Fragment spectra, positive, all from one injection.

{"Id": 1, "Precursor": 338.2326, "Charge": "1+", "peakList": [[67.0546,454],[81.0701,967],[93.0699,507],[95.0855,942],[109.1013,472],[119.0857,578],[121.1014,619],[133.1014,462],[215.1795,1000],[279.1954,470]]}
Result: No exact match. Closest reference: Nephromopsic acid, CCCCCCCCCCCCCC1OC(=O)C(C)C1C(=O)O ([M+CH3CN+H]+ 368.2795), shifted by -30.0470 (-C2H6). That gives C17H28O4 ([M+CH3CN+H]+). The scaffold is a hypothesis. Eluted at 338 s.
Assigned peaks: 67.0546: C5H7+; 81.0701: C6H9+; 93.0699: C7H9+; 95.0855: C7H11+; 109.1013: C8H13+; 119.0857: C9H11+; 121.1014: C9H13+; 133.1014: C10H13+; 215.1795: C16H23+; 279.1954: C17H27O3+

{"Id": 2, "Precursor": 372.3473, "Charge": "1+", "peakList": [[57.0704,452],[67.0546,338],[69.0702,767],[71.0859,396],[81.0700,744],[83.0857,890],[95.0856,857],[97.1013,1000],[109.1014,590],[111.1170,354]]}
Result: Composition C22H46NO3+; not identified further. Eluted at 338 s.
Assigned peaks: 57.0704: C4H9+; 67.0546: C5H7+; 69.0702: C5H9+; 71.0859: C5H11+; 81.0700: C6H9+; 83.0857: C6H11+; 95.0856: C7H11+; 97.1013: C7H13+; 109.1014: C8H13+; 111.1170: C8H15+

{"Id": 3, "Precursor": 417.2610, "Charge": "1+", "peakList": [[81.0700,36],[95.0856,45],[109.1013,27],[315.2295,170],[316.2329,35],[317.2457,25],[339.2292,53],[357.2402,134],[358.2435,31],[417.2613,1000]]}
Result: Likely formula C23H38O5 ([M+Na]+, ion C23H38NaO5+). Eluted at 338 s.
Assigned peaks: 81.0700: C6H9+; 95.0856: C7H11+; 109.1013: C8H13+; 315.2295: C19H32NaO2+; 317.2457: C19H34NaO2+; 339.2292: C21H32NaO2+; 357.2402: C21H34NaO3+; 417.2613: precursor

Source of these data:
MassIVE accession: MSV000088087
